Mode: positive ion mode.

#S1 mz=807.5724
strong (>30%): 415.282
medium (5-30%): 433.291 417.289 416.284 357.278 [C24H37O2+]
weak (<5%): 434.298 414.267 413.265 358.282
-> Ion formula C48H80NaO8+; adduct and structure open. Confidence 1.00. Eluted at 8.4 min.

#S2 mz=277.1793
strong (>30%): 177.090 [C11H13O2+] 162.067 [C10H10O2+•] 145.064 [C10H9O+] 117.069 [C9H9+]
medium (5-30%): 178.095 175.074 [C11H11O2+] 163.068 161.060 [C10H9O2+] 157.065 146.067 143.048 [C10H7O+] 138.060 137.059 [C8H9O2+] 118.073 115.054 [C9H7+]
weak (<5%): 216.121 215.109 203.106 189.093 179.100 176.076 174.067 171.080 155.060 146.033 144.053 143.089 135.077 131.083 131.047 129.066 127.052 126.045 122.035 116.060 107.085
-> Ion formula C17H25O3+; adduct and structure open. Confidence 1.00. Eluted at 7.1 min.

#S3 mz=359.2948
strong (>30%): 359.293 [C24H39O2+ precursor] 177.163 [C13H21+] 163.148 [C12H19+] 149.132 [C11H17+] 135.116 [C10H15+] 121.101 [C9H13+] 109.101 [C8H13+] 107.086 [C8H11+]
medium (5-30%): 323.273 [C24H35+ (loss of 2 H2O)] 263.201 [C17H27O2+ (loss of C7H12)] 249.184 [C16H25O2+] 235.168 [C15H23O2+] 217.193 209.153 [C13H21O2+] 205.158 [C14H21O+] 203.179 [C15H23+] 195.137 [C12H19O2+] 187.149 [C14H19+] 181.123 [C11H17O2+] 177.127 [C12H17O+] 175.148 [C13H19+] 167.106 [C10H15O2+] 163.111 [C11H15O+] 161.130 159.115 151.113 150.135 147.116 [C11H15+] 145.101 [C11H13+] 136.121 133.101 [C10H13+] 131.086 123.116 [C9H15+] 119.085 [C9H11+] 95.085 [C7H11+] 93.070 [C7H9+]
-> Ion formula C24H39O2+; adduct and structure open. Confidence 1.00. Eluted at 10.0 min.

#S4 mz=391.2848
strong (>30%): 355.262 [C24H35O2+ (loss of 2 H2O)] 309.257 [C23H33+ (loss of CH6O4)] 145.101 [C11H13+]
medium (5-30%): 373.273 [C24H37O3+ (loss of H2O)] 356.265 337.251 [C24H33O+ (loss of 3 H2O)] 327.268 [C23H35O+ (loss of CH2O2 + H2O)] 319.241 [C24H31+ (loss of H8O4)] 310.260 259.168 [C17H23O2+] 245.153 [C16H21O2+] 227.179 [C17H23+] 227.142 215.180 [C16H23+] 213.163 [C16H21+] 209.131 [C16H17+] 201.163 [C15H21+] 200.150 199.147 [C15H19+] 187.148 [C14H19+] 185.132 [C14H17+] 173.132 [C13H17+] 163.147 [C12H19+] 161.132 [C12H17+] 159.116 [C12H15+] 157.101 [C12H13+] 149.132 [C11H17+] 147.116 [C11H15+] 146.103 135.116 [C10H15+] 133.101 [C10H13+] 131.086 [C10H11+] 121.101 [C9H13+] 119.085 [C9H11+] 109.101 [C8H13+] 107.086 [C8H11+]
-> Putatively 12-Ketolithocholic acid (C24H38O4, [M+H]+): CC(CCC(=O)O)C1CCC2C3CCC4CC(O)CCC4(C)C3CC(=O)C12C. Eluted at 7.9 min.

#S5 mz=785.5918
strong (>30%): 357.279 [C24H37O2+]
medium (5-30%): 358.282 339.267 [C24H35O+]
weak (<5%): 375.289 359.286 340.273 321.258 [C24H33+] 275.200 247.170 243.210 229.193 221.154 215.179 203.179 195.138 189.164 175.148 135.116
-> Ion formula C48H81O8+; adduct and structure open. Confidence 1.00. Eluted at 8.4 min.
Structure candidates for C24H40O4 [2M+H]+, most likely first: Deoxycholic acid, CC(CCC(=O)O)C1CCC2C3CCC4CC(O)CCC4(C)C3CC(O)C12C 0.30; ChenoDeoxyCholic acid, CC(CCC(=O)O)C1CCC2C3C(O)CC4CC(O)CCC4(C)C3CCC12C 0.13; Hyodeoxycholic acid, CC(CCC(=O)O)C1CCC2C3CC(O)C4CC(O)CCC4(C)C3CCC12C 0.05; CC(CCC(=O)O)C1CCC2C3CCC4CC(O)CCC4(C)C3C(O)CC12C 0.04; 1beta,3alpha-Dihydroxy-5beta-cholan-24-oic Acid, CC(CCC(=O)O)C1CCC2C3CCC4CC(O)CC(O)C4(C)C3CCC12C 0.03; not listed 0.45

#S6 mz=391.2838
strong (>30%): 355.263 [C24H35O2+ (loss of 2 H2O)] 337.252 [C24H33O+ (loss of 3 H2O)] 309.257 [C23H33+ (loss of CH6O4)] 215.179 [C16H23+] 213.161 201.161 159.117 [C12H15+] 147.116 [C11H15+] 145.099 133.100 [C10H13+] 107.085 [C8H11+]
medium (5-30%): 356.268 327.268 [C23H35O+ (loss of CH2O2 + H2O)] 319.239 310.264 [C23H34+•] 293.226 279.204 259.167 [C17H23O2+] 247.168 [C16H23O2+] 245.153 [C16H21O2+] 229.159 227.179 [C17H23+] 203.176 199.146 [C15H19+] 197.131 187.146 183.118 175.147 [C13H19+] 173.131 149.131 [C11H17+] 146.106 135.118 131.084 121.102 119.086 [C9H11+] 105.069 [C8H9+]
-> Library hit: 12-Ketolithocholic acid; C24H38O4; [M+H]+; CC(CCC(=O)O)C1CCC2C3CCC4CC(O)CCC4(C)C3CC(=O)C12C. Eluted at 7.8 min.

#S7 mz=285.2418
strong (>30%): 135.115 133.102 121.101 [C9H13+] 109.100 [C8H13+] 107.085 [C8H11+] 105.070 [C8H9+] 95.085 [C7H11+] 91.053 [C7H7+]
medium (5-30%): 267.236 254.076 231.158 225.100 217.970 207.227 201.052 199.096 186.045 171.118 164.148 149.136 149.060 147.115 [C11H15+] 137.135 136.113 128.050 123.121 119.086 [C9H11+] 117.072 106.071 99.082 97.100 [C7H13+] 97.065 [C6H9O+] 94.095 94.068 93.068 92.056
-> Ion formula C17H33O3+; adduct and structure open. Confidence 0.98. Eluted at 8.1 min.

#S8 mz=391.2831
strong (>30%): 355.261 [C24H35O2+ (loss of 2 H2O)] 325.252 309.256 [C23H33+ (loss of CH6O4)] 213.162 [C16H21+] 199.148 [C15H19+] 147.116 [C11H15+] 145.101 [C11H13+]
medium (5-30%): 371.257 356.266 353.249 337.250 [C24H33O+ (loss of 3 H2O)] 326.256 319.240 [C24H31+ (loss of H8O4)] 310.261 307.241 229.157 [C16H21O+] 227.180 [C17H23+] 215.177 211.148 201.163 [C15H21+] 197.131 187.148 [C14H19+] 185.132 [C14H17+] 183.116 173.132 [C13H17+] 171.115 161.131 159.116 [C12H15+] 157.100 [C12H13+] 149.131 [C11H17+] 133.100 [C10H13+] 121.101 [C9H13+] 119.085 [C9H11+] 109.100 [C8H13+] 107.085 [C8H11+] 105.070 [C8H9+]
-> Formula C24H38O4, ion [M+H]+. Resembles 12-Ketolithocholic acid (C12CCC(C(C)CCC(=O)O)C1(C)C(=O)CC1C2CCC2CC(O)CCC21C) but not peak for peak; possibly an isomer. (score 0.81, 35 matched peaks). Eluted at 8.0 min.

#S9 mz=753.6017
strong (>30%): 360.297 359.293 [C24H39O2+]
medium (5-30%): 361.304 342.284 341.282 [C24H37O+] 323.273 [C24H35+] 277.216 [C18H29O2+] 263.199 [C17H27O2+] 249.183 [C16H25O2+] 245.227 [C18H29+] 237.183 [C15H25O2+] 235.169 [C15H23O2+] 231.208 223.165 217.193 209.154 [C13H21O2+] 205.156 203.179 [C15H23+] 195.136 [C12H19O2+] 191.179 [C14H23+] 189.164 [C14H21+] 181.121 [C11H17O2+] 177.162 [C13H21+] 167.107 [C10H15O2+] 163.148 [C12H19+] 150.136 149.132 [C11H17+] 135.117 [C10H15+]
weak (<5%): 324.275 264.202 259.200 210.156 196.140 191.141 137.093 121.099
-> Ion formula C48H81O6+; adduct and structure open. Confidence 1.00. Eluted at 10.0 min.

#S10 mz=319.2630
strong (>30%): 113.060 [C6H9O2+] 95.049 [C6H7O+]
medium (5-30%): 287.237 [C20H31O+ (loss of CH4O)] 269.224 [C20H29+ (loss of CH6O2)] 201.162 [C15H21+] 185.126 175.149 173.136 165.092 163.148 [C12H19+] 161.132 [C12H17+] 159.116 [C12H15+] 153.087 151.110 [C10H15O+] 149.133 [C11H17+] 147.117 [C11H15+] 145.102 139.076 [C8H11O2+] 135.117 [C10H15+] 131.084 [C10H11+] 130.076 128.061 127.073 121.099 121.067 119.084 [C9H11+] 117.068 114.061 111.081 107.085 [C8H11+] 106.078 105.069 [C8H9+] 96.053 95.086 [C7H11+] 93.071 91.055 [C7H7+]
-> Ion formula C21H35O2+; adduct and structure open. Confidence 0.98. Eluted at 10.4 min.

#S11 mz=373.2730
strong (>30%): 357.275 339.267 321.259 309.255 263.196 261.184 [C17H25O2+] 247.168 [C16H23O2+] 225.163 215.179 [C16H23+] 201.164 [C15H21+] 199.149 189.163 [C14H21+] 187.146 [C14H19+] 175.146 [C13H19+] 163.111 [C11H15O+] 161.131 159.113 149.131 [C11H17+] 149.093 147.115 [C11H15+] 145.100 [C11H13+] 135.118 133.100 [C10H13+] 131.081 121.099 109.101 [C8H13+] 107.085 [C8H11+] 105.069 [C8H9+]
medium (5-30%): 213.157 211.149 203.178 [C15H23+] 203.143 174.133 163.145 146.104 119.087
-> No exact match. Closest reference: a known compound, CC(CCC(=O)O)C1CCC2C3CCC4C(O)C(O)CCC4(C)C3CCC12C ([M+H-H2O]+ 375.2894), shifted by -2.0157 (-H2). Ion formula C24H37O3+. The formula is firmer than the structure. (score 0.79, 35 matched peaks). Eluted at 7.8 min.

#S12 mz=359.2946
strong (>30%): 359.294 [C24H39O2+ precursor] 195.138 [C12H19O2+] 177.163 [C13H21+] 163.148 [C12H19+] 149.132 [C11H17+] 147.115 [C11H15+] 135.116 [C10H15+] 121.101 [C9H13+] 109.100 [C8H13+] 107.085 [C8H11+] 95.086 [C7H11+]
medium (5-30%): 323.273 [C24H35+ (loss of 2 H2O)] 263.199 [C17H27O2+ (loss of C7H12)] 249.186 245.225 [C18H29+] 235.170 [C15H23O2+] 227.178 [C17H23+] 217.196 203.177 191.142 [C13H19O+] 189.162 [C14H21+] 187.148 [C14H19+] 181.121 [C11H17O2+] 177.125 175.148 [C13H19+] 163.111 [C11H15O+] 161.132 [C12H17+] 159.116 [C12H15+] 153.091 [C9H13O2+] 151.111 [C10H15O+] 150.134 145.099 133.101 [C10H13+] 119.084 [C9H11+] 105.069 [C8H9+] 93.070 [C7H9+]
-> Ion formula C24H39O2+; adduct and structure open. May be an in-source fragment. Confidence 1.00. Eluted at 10.0 min.

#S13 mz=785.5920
strong (>30%): 357.278 [C24H37O2+]
medium (5-30%): 358.281 355.262 [C24H35O2+] 339.267 [C24H35O+]
weak (<5%): 447.236 375.286 374.279 373.275 359.285 357.338 356.268 340.269 337.251 [C24H33O+] 321.256 275.201 247.168 244.209 243.210 221.153 [C14H21O2+] 215.180 [C16H23+] 195.137 189.166 181.121 175.149 161.131 136.120
-> Ion formula C48H81O8+; adduct and structure open. Confidence 1.00. Eluted at 8.5 min.
Structure candidates for C24H40O4 [2M+H]+, most likely first: Deoxycholic acid, CC(CCC(=O)O)C1CCC2C3CCC4CC(O)CCC4(C)C3CC(O)C12C 0.30; ChenoDeoxyCholic acid, CC(CCC(=O)O)C1CCC2C3C(O)CC4CC(O)CCC4(C)C3CCC12C 0.13; Hyodeoxycholic acid, CC(CCC(=O)O)C1CCC2C3CC(O)C4CC(O)CCC4(C)C3CCC12C 0.05; CC(CCC(=O)O)C1CCC2C3CCC4CC(O)CCC4(C)C3C(O)CC12C 0.04; 1beta,3alpha-Dihydroxy-5beta-cholan-24-oic Acid, CC(CCC(=O)O)C1CCC2C3CCC4CC(O)CC(O)C4(C)C3CCC12C 0.03; not listed 0.45

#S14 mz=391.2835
strong (>30%): 355.262 [C24H35O2+ (loss of 2 H2O)] 337.251 [C24H33O+ (loss of 3 H2O)] 327.267 [C23H35O+ (loss of CH2O2 + H2O)] 309.256 [C23H33+ (loss of CH6O4)] 215.178 [C16H23+] 213.162 [C16H21+] 201.163 [C15H21+] 199.147 [C15H19+] 161.131 [C12H17+] 159.117 147.117 [C11H15+] 145.101 [C11H13+] 133.101 [C10H13+] 121.102 [C9H13+]
medium (5-30%): 373.274 [C24H37O3+ (loss of H2O)] 356.265 328.270 319.242 [C24H31+ (loss of H8O4)] 310.259 261.183 [C17H25O2+] 255.173 247.170 229.157 [C16H21O+] 227.178 [C17H23+] 211.148 [C16H19+] 187.147 [C14H19+] 173.132 [C13H17+] 169.102 157.098 149.133 135.117 [C10H15+] 131.085 [C10H11+] 119.085 [C9H11+] 109.100 [C8H13+] 107.086 [C8H11+] 105.069 [C8H9+]
-> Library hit: 12-Ketolithocholic acid; C24H38O4; [M+H]+; CC(CCC(=O)O)C1CCC2C3CCC4CC(O)CCC4(C)C3CC(=O)C12C. Isomers are not excluded. Eluted at 7.6 min.

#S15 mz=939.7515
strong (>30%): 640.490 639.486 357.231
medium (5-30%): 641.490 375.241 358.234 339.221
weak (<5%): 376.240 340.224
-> No annotation. Eluted at 10.4 min.

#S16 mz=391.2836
strong (>30%): 355.262 [C24H35O2+ (loss of 2 H2O)] 337.255 310.260 309.256 [C23H33+ (loss of CH6O4)] 227.177 215.178 [C16H23+] 199.148 [C15H19+] 187.147 [C14H19+] 149.132 [C11H17+] 145.099
medium (5-30%): 356.265 327.265 [C23H35O+ (loss of CH2O2 + H2O)] 319.243 [C24H31+ (loss of H8O4)] 279.212 247.166 245.152 [C16H21O2+] 231.179 213.163 [C16H21+] 202.167 201.165 185.133 [C14H17+] 173.130 171.113 161.132 [C12H17+] 159.115 [C12H15+] 157.101 [C12H13+] 147.115 146.105 143.084 135.115 133.102 121.101 [C9H13+] 119.086 109.099 107.085 [C8H11+] 105.070 [C8H9+]
-> [M+H]+ of 12-Ketolithocholic acid (C24H38O4); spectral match. CC(CCC(=O)O)C1CCC2C3CCC4CC(O)CCC4(C)C3CC(=O)C12C Isomers are not excluded. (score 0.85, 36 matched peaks). Eluted at 7.8 min.

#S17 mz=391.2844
strong (>30%): 355.262 [C24H35O2+ (loss of 2 H2O)] 309.257 [C23H33+ (loss of CH6O4)] 145.101 [C11H13+]
medium (5-30%): 373.272 [C24H37O3+ (loss of H2O)] 356.266 338.255 337.252 [C24H33O+ (loss of 3 H2O)] 327.268 [C23H35O+ (loss of CH2O2 + H2O)] 319.241 [C24H31+ (loss of H8O4)] 310.260 245.152 [C16H21O2+] 227.179 [C17H23+] 227.142 215.179 [C16H23+] 213.163 [C16H21+] 201.163 [C15H21+] 199.148 [C15H19+] 187.147 [C14H19+] 185.132 [C14H17+] 175.147 [C13H19+] 173.132 [C13H17+] 171.117 [C13H15+] 161.131 [C12H17+] 159.116 [C12H15+] 157.100 [C12H13+] 149.132 [C11H17+] 147.116 [C11H15+] 146.104 135.116 [C10H15+] 133.101 [C10H13+] 131.085 [C10H11+] 121.101 [C9H13+] 119.085 [C9H11+] 109.100 [C8H13+] 107.085 [C8H11+] 105.070 [C8H9+]
-> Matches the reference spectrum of 12-Ketolithocholic acid. Formula C24H38O4, ion [M+H]+, structure CC(CCC(=O)O)C1CCC2C3CCC4CC(O)CCC4(C)C3CC(=O)C12C. Stereochemistry is not determined. Eluted at 7.9 min.

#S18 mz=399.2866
strong (>30%): 360.294 359.293 [C24H39O2+ (loss of HNaO)] 323.271 249.182 [C14H26NaO2+] 245.226 [C18H29+] 229.196 213.163 [C16H21+] 205.161 195.135 [C10H20NaO2+] 163.146 161.132 [C12H17+] 149.132 [C11H17+] 145.102 135.117 [C10H15+] 133.099 119.086 109.102 [C8H13+] 107.084 [C8H11+]
medium (5-30%): 341.282 267.213 263.203 219.171 209.155 203.177 201.162 [C15H21+] 189.164 181.121 [C11H17O2+] 177.163 [C13H21+] 177.130 175.147 [C13H19+] 173.134 159.116 [C12H15+] 149.096 147.117 [C11H15+] 121.100 [C9H13+] 105.069
-> Putatively Lithocholic acid (C24H40O3, [M+Na]+): C1CC(C(C)CCC(=O)O)C2(C)CCC3C(CCC4CC(O)CCC43C)C12. Eluted at 10.1 min.

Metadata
Sample origin: Homo sapiens
Instrument: maXis
Study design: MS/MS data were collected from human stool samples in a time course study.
Method: maXis instrument, MS/MS
Material: stool
Project: Human Stool Study from Human Stool
